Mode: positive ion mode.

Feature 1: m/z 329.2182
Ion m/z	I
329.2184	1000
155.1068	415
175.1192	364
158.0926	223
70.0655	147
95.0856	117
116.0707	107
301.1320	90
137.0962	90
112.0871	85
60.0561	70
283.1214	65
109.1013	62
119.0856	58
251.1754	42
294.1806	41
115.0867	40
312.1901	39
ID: Level 3: related to the [M+H]+ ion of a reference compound, CCCC=CC(=O)NC(CCCNC(=N)N)C(=O)O, with +C3H6O (+58.0419 Da). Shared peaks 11, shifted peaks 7. That gives C15H28N4O4 ([M+H]+). Treat the relationship as a lead only. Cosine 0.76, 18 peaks. Elutes at 150 s.
Peaks: 70.0655 C4H8N+; 112.0871 C5H10N3+; 115.0867 C5H11N2O+; 116.0707 C5H10NO2+; 137.0962 C9H13O+; 155.1068 C9H15O2+; 158.0926 C6H12N3O2+; 175.1192 C6H15N4O2+; 251.1754 C14H23N2O2+ loss of CH6N2O2; 312.1901 C15H26N3O4+ loss of NH3; 329.2184 C15H29N4O4+ precursor

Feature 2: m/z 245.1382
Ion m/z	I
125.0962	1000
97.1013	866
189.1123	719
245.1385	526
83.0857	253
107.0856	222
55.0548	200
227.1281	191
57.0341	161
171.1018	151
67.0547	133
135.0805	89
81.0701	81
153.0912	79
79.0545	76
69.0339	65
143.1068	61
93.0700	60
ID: Composition C12H21O5+; not identified further. Elutes at 150 s.
Peaks: 55.0548 C4H7+; 57.0341 C3H5O+; 67.0547 C5H7+; 69.0339 C4H5O+; 79.0545 C6H7+; 81.0701 C6H9+; 83.0857 C6H11+; 93.0700 C7H9+; 97.1013 C7H13+; 107.0856 C8H11+; 135.0805 C9H11O+; 143.1068 C8H15O2+; 153.0912 C9H13O2+ loss of C3H8O3; 171.1018 C9H15O3+ loss of C3H6O2; 189.1123 C9H17O4+ loss of C3H4O; 227.1281 C12H19O4+ loss of H2O; 245.1385 C12H21O5+ precursor

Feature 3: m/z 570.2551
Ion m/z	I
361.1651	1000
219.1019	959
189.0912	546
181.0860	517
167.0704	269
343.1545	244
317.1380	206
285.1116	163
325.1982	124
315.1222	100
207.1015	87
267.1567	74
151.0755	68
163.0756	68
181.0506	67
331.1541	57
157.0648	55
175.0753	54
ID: C27H40NO12+; most likely C27H36O12 as [M+NH4]+. No structure assigned. Elutes at 151 s.
Peaks: 151.0755 C9H11O2+; 157.0648 C11H9O+; 163.0756 C10H11O2+; 167.0704 C9H11O3+; 175.0753 C11H11O2+; 181.0506 C9H9O4+; 181.0860 C10H13O3+; 189.0912 C12H13O2+; 207.1015 C12H15O3+; 219.1019 C13H15O3+; 285.1116 C17H17O4+; 315.1222 C18H19O5+; 317.1380 C18H21O5+; 331.1541 C19H23O5+; 343.1545 C20H23O5+; 361.1651 C20H25O6+

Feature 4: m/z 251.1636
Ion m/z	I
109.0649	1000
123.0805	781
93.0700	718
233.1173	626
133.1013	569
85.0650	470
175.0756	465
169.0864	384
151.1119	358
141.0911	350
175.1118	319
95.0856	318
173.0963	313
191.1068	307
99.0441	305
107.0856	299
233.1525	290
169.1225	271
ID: Composition C15H23O3+; not identified further. Elutes at 153 s.
Peaks: 85.0650 C5H9O+; 93.0700 C7H9+; 95.0856 C7H11+; 99.0441 C5H7O2+; 107.0856 C8H11+; 109.0649 C7H9O+; 141.0911 C8H13O2+; 151.1119 C10H15O+; 169.0864 C9H13O3+ loss of C6H10; 169.1225 C10H17O2+ loss of C5H6O; 173.0963 C12H13O+ loss of C3H10O2; 175.1118 C12H15O+ loss of C3H8O2; 191.1068 C12H15O2+ loss of C3H8O; 233.1525 C15H21O2+ loss of H2O

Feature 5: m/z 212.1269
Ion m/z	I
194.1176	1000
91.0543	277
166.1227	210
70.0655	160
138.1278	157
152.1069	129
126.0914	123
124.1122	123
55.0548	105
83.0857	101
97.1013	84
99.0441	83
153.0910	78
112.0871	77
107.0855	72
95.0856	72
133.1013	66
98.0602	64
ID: C11H18NO3+; most likely C11H17NO3 as [M+H]+. No structure assigned. Elutes at 154 s.
Peaks: 55.0548 C4H7+; 70.0655 C4H8N+; 83.0857 C6H11+; 91.0543 C7H7+; 95.0856 C7H11+; 97.1013 C7H13+; 98.0602 C5H8NO+; 99.0441 C5H7O2+; 107.0855 C8H11+; 124.1122 C8H14N+ loss of C3H4O3; 126.0914 C7H12NO+ loss of C4H6O2; 138.1278 C9H16N+ loss of C2H2O3; 152.1069 C9H14NO+ loss of C2H4O2; 153.0910 C9H13O2+ loss of C2H5NO; 166.1227 C10H16NO+ loss of CH2O2; 194.1176 C11H16NO2+ loss of H2O

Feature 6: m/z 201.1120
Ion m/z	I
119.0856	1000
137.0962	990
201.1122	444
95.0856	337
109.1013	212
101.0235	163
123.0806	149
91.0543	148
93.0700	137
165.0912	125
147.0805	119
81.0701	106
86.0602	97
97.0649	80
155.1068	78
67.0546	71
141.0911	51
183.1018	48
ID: Level 3: related to the [M+H]+ ion of Azelaic acid, O=C(O)CCCCCCCC(=O)O, with +C (+12.0000 Da). (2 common, 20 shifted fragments) That gives C10H16O4 ([M+H]+). Treat the relationship as a lead only. Elutes at 155 s.
Peaks: 67.0546 C5H7+; 81.0701 C6H9+; 91.0543 C7H7+; 93.0700 C7H9+; 95.0856 C7H11+; 97.0649 C6H9O+; 109.1013 C8H13+ loss of C2H4O4; 119.0856 C9H11+ loss of CH6O4; 137.0962 C9H13O+ loss of CH2O2 + H2O; 147.0805 C10H11O+ loss of 3 H2O; 155.1068 C9H15O2+ loss of CH2O2; 165.0912 C10H13O2+ loss of 2 H2O; 183.1018 C10H15O3+ loss of H2O; 201.1122 C10H17O4+ precursor

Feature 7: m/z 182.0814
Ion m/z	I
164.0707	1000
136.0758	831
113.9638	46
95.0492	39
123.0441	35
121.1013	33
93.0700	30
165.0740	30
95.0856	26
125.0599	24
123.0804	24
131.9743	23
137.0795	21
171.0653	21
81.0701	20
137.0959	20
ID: Composition C9H12NO3+; not identified further. Elutes at 155 s.
Peaks: 136.0758 C8H10NO+ loss of CH2O2; 164.0707 C9H10NO2+ loss of H2O

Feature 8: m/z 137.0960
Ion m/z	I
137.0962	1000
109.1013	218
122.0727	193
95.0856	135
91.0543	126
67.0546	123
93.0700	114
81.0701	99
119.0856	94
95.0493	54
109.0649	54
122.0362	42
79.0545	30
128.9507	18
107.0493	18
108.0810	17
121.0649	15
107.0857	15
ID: Composition C9H13O+; not identified further. Elutes at 156 s.
Peaks: 67.0546 C5H7+ loss of C4H6O; 79.0545 C6H7+ loss of C3H6O; 81.0701 C6H9+ loss of C3H4O; 91.0543 C7H7+ loss of C2H6O; 93.0700 C7H9+ loss of C2H4O; 95.0493 C6H7O+ loss of C3H6; 95.0856 C7H11+ loss of C2H2O; 107.0493 C7H7O+ loss of C2H6; 107.0857 C8H11+ loss of CH2O; 109.0649 C7H9O+ loss of C2H4; 109.1013 C8H13+ loss of CO; 119.0856 C9H11+ loss of H2O; 121.0649 C8H9O+ loss of CH4; 122.0727 C8H10O+•; 137.0962 C9H13O+ precursor

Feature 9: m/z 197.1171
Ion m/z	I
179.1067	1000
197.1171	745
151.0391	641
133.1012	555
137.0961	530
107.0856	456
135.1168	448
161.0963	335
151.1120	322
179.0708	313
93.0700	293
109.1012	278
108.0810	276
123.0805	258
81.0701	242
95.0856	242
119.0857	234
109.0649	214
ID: Composition C11H17O3+; not identified further. Elutes at 157 s.
Peaks: 81.0701 C6H9+; 93.0700 C7H9+; 95.0856 C7H11+; 107.0856 C8H11+ loss of C3H6O3; 109.0649 C7H9O+ loss of C4H8O2; 109.1012 C8H13+ loss of C3H4O3; 119.0857 C9H11+ loss of C2H6O3; 135.1168 C10H15+ loss of CH2O3; 137.0961 C9H13O+ loss of C2H4O2; 151.1120 C10H15O+ loss of CH2O2; 161.0963 C11H13O+ loss of 2 H2O; 179.1067 C11H15O2+ loss of H2O; 197.1171 C11H17O3+ precursor

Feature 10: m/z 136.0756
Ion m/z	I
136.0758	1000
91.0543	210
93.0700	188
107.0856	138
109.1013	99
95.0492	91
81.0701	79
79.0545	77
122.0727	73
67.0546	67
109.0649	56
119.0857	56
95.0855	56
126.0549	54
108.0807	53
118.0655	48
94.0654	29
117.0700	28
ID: Composition C8H10NO+; not identified further. Elutes at 157 s.
Peaks: 67.0546 C5H7+ loss of C3H3NO; 79.0545 C6H7+ loss of C2H3NO; 81.0701 C6H9+ loss of C2HNO; 91.0543 C7H7+ loss of CH3NO; 93.0700 C7H9+ loss of HNCO; 94.0654 C6H8N+ loss of C2H2O; 95.0492 C6H7O+ loss of C2H3N; 108.0807 C7H10N+ loss of CO; 109.0649 C7H9O+ loss of HCN; 118.0655 C8H8N+ loss of H2O; 136.0758 C8H10NO+ precursor

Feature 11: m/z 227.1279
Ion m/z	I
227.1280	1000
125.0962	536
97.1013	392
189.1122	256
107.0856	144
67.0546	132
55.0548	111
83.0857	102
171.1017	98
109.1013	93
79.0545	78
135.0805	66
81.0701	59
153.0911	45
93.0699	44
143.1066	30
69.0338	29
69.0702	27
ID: Composition C12H19O4+; not identified further. Elutes at 158 s.
Peaks: 55.0548 C4H7+; 67.0546 C5H7+; 69.0338 C4H5O+; 69.0702 C5H9+; 79.0545 C6H7+; 81.0701 C6H9+; 83.0857 C6H11+; 93.0699 C7H9+; 97.1013 C7H13+; 107.0856 C8H11+; 109.1013 C8H13+; 135.0805 C9H11O+ loss of C3H8O3; 143.1066 C8H15O2+ loss of C4H4O2; 153.0911 C9H13O2+ loss of C3H6O2; 171.1017 C9H15O3+ loss of C3H4O; 189.1122 C9H17O4+ loss of C3H2; 227.1280 C12H19O4+ precursor

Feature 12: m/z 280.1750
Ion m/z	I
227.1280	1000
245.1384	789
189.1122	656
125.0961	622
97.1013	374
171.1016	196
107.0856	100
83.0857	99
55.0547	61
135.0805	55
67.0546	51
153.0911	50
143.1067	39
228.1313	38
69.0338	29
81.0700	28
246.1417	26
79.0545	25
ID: C12H26NO6+; most likely C12H22O6 as [M+NH4]+. No structure assigned. Elutes at 158 s.
Peaks: 55.0547 C4H7+; 67.0546 C5H7+; 83.0857 C6H11+; 97.1013 C7H13+; 107.0856 C8H11+; 135.0805 C9H11O+; 153.0911 C9H13O2+; 171.1016 C9H15O3+; 189.1122 C9H17O4+ loss of C3H9NO2; 227.1280 C12H19O4+ loss of 2 H2O + NH3; 245.1384 C12H21O5+ loss of H2O + NH3

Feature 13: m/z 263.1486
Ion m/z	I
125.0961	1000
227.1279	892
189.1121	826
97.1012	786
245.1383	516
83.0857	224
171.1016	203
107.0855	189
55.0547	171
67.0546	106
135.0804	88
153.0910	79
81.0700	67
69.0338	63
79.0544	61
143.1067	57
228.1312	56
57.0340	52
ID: [M+H]+ of C12H22O6. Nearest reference: MG 9:1;O2; the fit is partial. Compound class: monoacylglycerol. Elutes at 158 s.
Peaks: 55.0547 C4H7+; 57.0340 C3H5O+; 67.0546 C5H7+; 69.0338 C4H5O+; 79.0544 C6H7+; 81.0700 C6H9+; 83.0857 C6H11+; 97.1012 C7H13+; 107.0855 C8H11+; 135.0804 C9H11O+; 143.1067 C8H15O2+; 153.0910 C9H13O2+; 171.1016 C9H15O3+ loss of C3H8O3; 189.1121 C9H17O4+ loss of C3H6O2; 227.1279 C12H19O4+ loss of 2 H2O; 245.1383 C12H21O5+ loss of H2O

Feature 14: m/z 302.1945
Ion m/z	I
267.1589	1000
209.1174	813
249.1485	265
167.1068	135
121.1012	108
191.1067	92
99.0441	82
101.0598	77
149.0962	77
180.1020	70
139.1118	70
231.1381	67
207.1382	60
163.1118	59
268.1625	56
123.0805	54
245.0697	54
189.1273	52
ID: C15H28NO5+; most likely C15H24O5 as [M+NH4]+. No structure assigned. Elutes at 159 s.
Peaks: 99.0441 C5H7O2+; 101.0598 C5H9O2+; 139.1118 C9H15O+; 149.0962 C10H13O+; 163.1118 C11H15O+; 167.1068 C10H15O2+; 189.1273 C13H17O+; 191.1067 C12H15O2+; 207.1382 C13H19O2+ loss of C2H9NO3; 209.1174 C12H17O3+ loss of C3H11NO2; 231.1381 C15H19O2+ loss of H9NO3; 249.1485 C15H21O3+ loss of 2 H2O + NH3; 267.1589 C15H23O4+ loss of H2O + NH3

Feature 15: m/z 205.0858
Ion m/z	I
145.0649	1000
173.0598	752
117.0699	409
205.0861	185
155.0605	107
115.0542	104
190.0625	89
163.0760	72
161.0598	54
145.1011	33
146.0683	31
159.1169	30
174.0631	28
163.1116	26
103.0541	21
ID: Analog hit: Sinapyl alcohol | COc1cc(C=CCO)cc(OC)c1O | [M+H-H2O]+ | delta +12.0000 | +C. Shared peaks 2, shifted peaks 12. That gives C12H13O3+. The scaffold is a hypothesis. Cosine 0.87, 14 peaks. Elutes at 159 s.
Peaks: 103.0541 C8H7+; 115.0542 C9H7+ loss of C3H6O3; 117.0699 C9H9+ loss of C3H4O3; 145.0649 C10H9O+ loss of C2H4O2; 161.0598 C10H9O2+ loss of C2H4O; 173.0598 C11H9O2+ loss of CH4O; 205.0861 C12H13O3+ precursor

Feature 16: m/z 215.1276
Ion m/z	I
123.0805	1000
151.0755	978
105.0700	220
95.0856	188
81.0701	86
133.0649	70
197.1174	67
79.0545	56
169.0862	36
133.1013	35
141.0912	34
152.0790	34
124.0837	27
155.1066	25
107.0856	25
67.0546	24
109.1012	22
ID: Composition C11H19O4+; not identified further. Likely class: Fatty Acyls. Elutes at 159 s.
Peaks: 79.0545 C6H7+; 81.0701 C6H9+; 95.0856 C7H11+; 105.0700 C8H9+; 133.0649 C9H9O+ loss of C2H10O3; 151.0755 C9H11O2+ loss of C2H8O2; 197.1174 C11H17O3+ loss of H2O

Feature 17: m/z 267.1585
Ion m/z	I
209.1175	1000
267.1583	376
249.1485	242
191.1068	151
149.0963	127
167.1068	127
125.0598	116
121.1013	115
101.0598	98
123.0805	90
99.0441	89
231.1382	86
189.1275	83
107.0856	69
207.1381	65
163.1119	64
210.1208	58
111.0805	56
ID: Composition C15H23O4+; not identified further. Co-elutes with scan 14, which gives this ion as a fragment: possibly formed in the source. Elutes at 160 s.
Peaks: 99.0441 C5H7O2+; 101.0598 C5H9O2+; 107.0856 C8H11+; 111.0805 C7H11O+; 125.0598 C7H9O2+; 149.0963 C10H13O+; 163.1119 C11H15O+; 167.1068 C10H15O2+; 189.1275 C13H17O+ loss of C2H6O3; 191.1068 C12H15O2+ loss of C3H8O2; 207.1381 C13H19O2+ loss of C2H4O2; 209.1175 C12H17O3+ loss of C3H6O; 231.1382 C15H19O2+ loss of 2 H2O; 249.1485 C15H21O3+ loss of H2O; 267.1583 C15H23O4+ precursor

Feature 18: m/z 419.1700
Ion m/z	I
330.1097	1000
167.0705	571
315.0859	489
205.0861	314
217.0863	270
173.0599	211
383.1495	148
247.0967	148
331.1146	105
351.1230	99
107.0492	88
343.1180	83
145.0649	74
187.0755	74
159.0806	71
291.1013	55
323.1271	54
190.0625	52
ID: C22H26O8, [M+H]+: syringaresinol or an isomer (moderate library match). COc1cc(C2OCC3C(c4cc(OC)c(O)c(OC)c4)OCC23)cc(OC)c1O. (Lignans, neolignans and related compounds > Furanoid lignans). Elutes at 160 s.
Peaks: 107.0492 C7H7O+; 145.0649 C10H9O+; 167.0705 C9H11O3+; 173.0599 C11H9O2+; 187.0755 C12H11O2+; 205.0861 C12H13O3+; 217.0863 C13H13O3+; 247.0967 C14H15O4+; 291.1013 C19H15O3+; 315.0859 C17H15O6+; 330.1097 C18H18O6+•; 343.1180 C19H19O6+ loss of C3H8O2; 351.1230 C21H19O5+ loss of CH8O3

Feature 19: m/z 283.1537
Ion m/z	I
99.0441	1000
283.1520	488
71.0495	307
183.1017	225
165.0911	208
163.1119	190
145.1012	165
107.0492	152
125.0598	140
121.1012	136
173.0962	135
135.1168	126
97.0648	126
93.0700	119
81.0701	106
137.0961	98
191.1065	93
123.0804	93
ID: Composition C15H23O5+; not identified further. Elutes at 161 s.
Peaks: 71.0495 C4H7O+; 81.0701 C6H9+; 93.0700 C7H9+; 97.0648 C6H9O+; 99.0441 C5H7O2+; 107.0492 C7H7O+; 125.0598 C7H9O2+; 135.1168 C10H15+; 137.0961 C9H13O+; 145.1012 C11H13+; 163.1119 C11H15O+; 165.0911 C10H13O2+; 173.0962 C12H13O+; 183.1017 C10H15O3+; 191.1065 C12H15O2+ loss of C3H8O3; 283.1520 C15H23O5+ precursor

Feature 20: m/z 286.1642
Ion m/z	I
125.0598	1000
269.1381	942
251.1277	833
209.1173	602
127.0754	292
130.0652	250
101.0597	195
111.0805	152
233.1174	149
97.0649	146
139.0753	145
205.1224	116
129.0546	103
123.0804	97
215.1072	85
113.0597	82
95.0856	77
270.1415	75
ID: Composition C14H24NO5+; not identified further. Elutes at 162 s.
Peaks: 95.0856 C7H11+; 97.0649 C6H9O+; 101.0597 C5H9O2+; 111.0805 C7H11O+; 113.0597 C6H9O2+; 125.0598 C7H9O2+; 127.0754 C7H11O2+; 129.0546 C6H9O3+; 139.0753 C8H11O2+; 205.1224 C13H17O2+ loss of CH7NO3; 209.1173 C12H17O3+ loss of C2H7NO2; 215.1072 C14H15O2+ loss of H9NO3; 233.1174 C14H17O3+ loss of 2 H2O + NH3; 251.1277 C14H19O4+ loss of H2O + NH3; 269.1381 C14H21O5+ loss of NH3

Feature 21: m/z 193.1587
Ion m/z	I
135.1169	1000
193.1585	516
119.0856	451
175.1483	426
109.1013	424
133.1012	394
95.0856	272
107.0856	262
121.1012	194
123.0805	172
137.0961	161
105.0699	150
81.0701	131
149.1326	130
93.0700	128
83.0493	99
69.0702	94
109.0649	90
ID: C13H21O+; most likely C13H20O as [M+H]+. No structure assigned. Elutes at 162 s.
Candidates for C13H20O [M+H]+, with the chance of each: Ionone, CC(=O)C=CC1C(C)=CCCC1(C)C: 0.09; 1-(3-methyl-6-prop-1-en-2-ylcyclohex-2-en-1-yl)propan-2-one, C=C(C)C1CCC(C)=CC1CC(C)=O: 0.05; pseudoionone, CC(=O)C=CC=C(C)CCC=C(C)C: 0.04; something else: 0.82
Peaks: 69.0702 C5H9+; 81.0701 C6H9+; 83.0493 C5H7O+; 93.0700 C7H9+; 95.0856 C7H11+ loss of C6H10O; 105.0699 C8H9+ loss of C5H12O; 107.0856 C8H11+ loss of C5H10O; 109.0649 C7H9O+ loss of C6H12; 109.1013 C8H13+ loss of C5H8O; 119.0856 C9H11+ loss of C4H10O; 135.1169 C10H15+ loss of C3H6O; 137.0961 C9H13O+ loss of C4H8; 149.1326 C11H17+ loss of C2H4O; 175.1483 C13H19+ loss of H2O; 193.1585 C13H21O+ precursor

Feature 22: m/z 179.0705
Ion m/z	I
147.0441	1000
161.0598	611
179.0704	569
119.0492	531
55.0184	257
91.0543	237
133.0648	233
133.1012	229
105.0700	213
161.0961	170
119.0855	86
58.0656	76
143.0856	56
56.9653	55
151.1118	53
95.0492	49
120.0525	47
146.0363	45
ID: Coniferyl aldehyde, C10H10O3, [M+H]+, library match (level 2). SMILES Oc1ccc(C=CC=O)cc1OC. Elutes at 162 s.
Peaks: 55.0184 C3H3O+; 91.0543 C7H7+ benzyl/tropylium; 95.0492 C6H7O+ loss of C4H4O2; 105.0700 C8H9+ loss of C2H2O3; 119.0492 C8H7O+ loss of C2H4O2; 133.0648 C9H9O+ loss of CH2O2; 147.0441 C9H7O2+ coumaroyl acylium; 161.0598 C10H9O2+ loss of H2O; 179.0704 C10H11O3+ precursor

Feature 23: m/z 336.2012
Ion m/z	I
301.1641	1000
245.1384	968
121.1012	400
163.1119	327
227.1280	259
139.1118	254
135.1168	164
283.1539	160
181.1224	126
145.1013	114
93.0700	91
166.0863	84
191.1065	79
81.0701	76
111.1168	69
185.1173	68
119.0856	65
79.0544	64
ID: C15H30NO7+; most likely C15H26O7 as [M+NH4]+. No structure assigned. Elutes at 162 s.
Peaks: 79.0544 C6H7+; 81.0701 C6H9+; 93.0700 C7H9+; 111.1168 C8H15+; 119.0856 C9H11+; 135.1168 C10H15+; 139.1118 C9H15O+; 145.1013 C11H13+; 163.1119 C11H15O+; 166.0863 C9H12NO2+; 181.1224 C11H17O2+; 185.1173 C10H17O3+; 191.1065 C12H15O2+; 227.1280 C12H19O4+; 245.1384 C12H21O5+ loss of C3H9NO2; 283.1539 C15H23O5+ loss of 2 H2O + NH3; 301.1641 C15H25O6+ loss of H2O + NH3

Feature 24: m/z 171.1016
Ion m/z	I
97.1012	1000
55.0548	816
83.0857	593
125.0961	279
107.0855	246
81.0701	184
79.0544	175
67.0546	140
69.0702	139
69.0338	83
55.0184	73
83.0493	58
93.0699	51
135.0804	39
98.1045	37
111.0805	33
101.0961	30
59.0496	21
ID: Composition C9H15O3+; not identified further. Elutes at 165 s.
Peaks: 55.0184 C3H3O+; 55.0548 C4H7+; 67.0546 C5H7+; 69.0338 C4H5O+; 69.0702 C5H9+; 79.0544 C6H7+ loss of C3H8O3; 81.0701 C6H9+ loss of C3H6O3; 83.0493 C5H7O+ loss of C4H8O2; 83.0857 C6H11+ loss of C3H4O3; 93.0699 C7H9+ loss of C2H6O3; 97.1012 C7H13+ loss of C2H2O3; 107.0855 C8H11+ loss of CH2O2 + H2O

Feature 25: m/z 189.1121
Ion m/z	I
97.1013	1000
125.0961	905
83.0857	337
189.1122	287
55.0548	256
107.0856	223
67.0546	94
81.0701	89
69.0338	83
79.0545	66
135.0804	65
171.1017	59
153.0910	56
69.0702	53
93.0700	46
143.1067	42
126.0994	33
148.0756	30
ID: Composition C9H17O4+; not identified further. Elutes at 165 s.
Peaks: 55.0548 C4H7+; 67.0546 C5H7+; 69.0338 C4H5O+; 69.0702 C5H9+; 79.0545 C6H7+; 81.0701 C6H9+; 83.0857 C6H11+; 93.0700 C7H9+ loss of C2H8O4; 97.1013 C7H13+ loss of C2H4O4; 107.0856 C8H11+ loss of CH6O4; 135.0804 C9H11O+ loss of 3 H2O; 143.1067 C8H15O2+ loss of CH2O2; 153.0910 C9H13O2+ loss of 2 H2O; 171.1017 C9H15O3+ loss of H2O; 189.1122 C9H17O4+ precursor

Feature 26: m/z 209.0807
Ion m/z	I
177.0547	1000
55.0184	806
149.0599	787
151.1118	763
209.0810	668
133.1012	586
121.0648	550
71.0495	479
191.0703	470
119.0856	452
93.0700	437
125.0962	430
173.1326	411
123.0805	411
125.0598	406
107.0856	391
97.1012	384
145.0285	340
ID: Composition C11H13O4+; not identified further. Elutes at 165 s.
Candidates, with the chance of each: Sinapaldehyde, COc1cc(C=CC=O)cc(OC)c1O as [M+H]+: 0.30; Genipin, COC(=O)C1=COC(O)C2C(CO)=CCC12 as [M+H-H2O]+: 0.06; something else: 0.64
Peaks: 55.0184 C3H3O+; 71.0495 C4H7O+; 93.0700 C7H9+; 107.0856 C8H11+; 119.0856 C9H11+ loss of C2H2O4; 121.0648 C8H9O+ loss of C3H4O3; 125.0598 C7H9O2+ loss of C4H4O2; 145.0285 C9H5O2+ loss of C2H8O2; 149.0599 C9H9O2+ loss of C2H4O2; 177.0547 C10H9O3+ loss of CH4O; 191.0703 C11H11O3+ loss of H2O; 209.0810 C11H13O4+ precursor

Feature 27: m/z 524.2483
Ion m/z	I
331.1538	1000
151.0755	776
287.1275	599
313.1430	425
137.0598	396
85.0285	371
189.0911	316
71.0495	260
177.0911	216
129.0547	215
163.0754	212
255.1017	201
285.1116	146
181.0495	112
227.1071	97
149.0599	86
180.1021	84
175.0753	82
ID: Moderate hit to Icariside E4, COc1cc(C2Oc3c(OC)cc(CCCO)cc3C2CO)ccc1OC1OC(C)C(O)C(O)C1O; C26H34O10 as [M+NH4]+. The formula is firmer than the structure. Belongs to 2-arylbenzofuran flavonoids. Elutes at 166 s.
Peaks: 71.0495 C4H7O+; 85.0285 C4H5O2+; 129.0547 C6H9O3+; 137.0598 C8H9O2+; 149.0599 C9H9O2+; 151.0755 C9H11O2+; 163.0754 C10H11O2+; 177.0911 C11H13O2+; 181.0495 C9H9O4+; 189.0911 C12H13O2+; 227.1071 C15H15O2+; 255.1017 C16H15O3+; 285.1116 C17H17O4+; 287.1275 C17H19O4+; 313.1430 C19H21O4+; 331.1538 C19H23O5+

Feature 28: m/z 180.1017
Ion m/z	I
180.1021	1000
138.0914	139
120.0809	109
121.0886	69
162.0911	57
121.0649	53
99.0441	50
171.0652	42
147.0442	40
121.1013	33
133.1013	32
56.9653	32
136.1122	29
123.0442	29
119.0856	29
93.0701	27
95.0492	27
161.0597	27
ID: Composition C10H14NO2+; not identified further. Elutes at 166 s.
Peaks: 93.0701 C7H9+ loss of C3H5NO2; 95.0492 C6H7O+ loss of C4H7NO; 99.0441 C5H7O2+ loss of C5H7N; 119.0856 C9H11+ loss of CH3NO2; 120.0809 C8H10N+ loss of C2H4O2; 121.0649 C8H9O+ loss of C2H5NO; 123.0442 C7H7O2+ loss of C3H7N; 136.1122 C9H14N+ loss of CO2; 138.0914 C8H12NO+ loss of C2H2O; 162.0911 C10H12NO+ loss of H2O; 180.1021 C10H14NO2+ precursor

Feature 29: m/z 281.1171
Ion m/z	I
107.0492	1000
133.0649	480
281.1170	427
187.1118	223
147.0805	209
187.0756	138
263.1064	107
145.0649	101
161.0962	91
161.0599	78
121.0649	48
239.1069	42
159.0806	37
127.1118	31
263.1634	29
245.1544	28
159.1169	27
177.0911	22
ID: Composition C18H17O3+; not identified further. Elutes at 167 s.
Peaks: 107.0492 C7H7O+; 121.0649 C8H9O+; 133.0649 C9H9O+; 145.0649 C10H9O+; 147.0805 C10H11O+; 161.0599 C10H9O2+; 161.0962 C11H13O+; 187.0756 C12H11O2+ loss of C6H6O; 239.1069 C16H15O2+ loss of C2H2O; 263.1064 C18H15O2+ loss of H2O; 281.1170 C18H17O3+ precursor

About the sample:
Organism: Homo sapiens
Instrument: Q Exactive
Run details: method: C18 positive ESI, Q Exactive; extract: ethanol-water (9:1); material: feces; clinical group: healthy
Study: Amerindians UrbanizationGradient
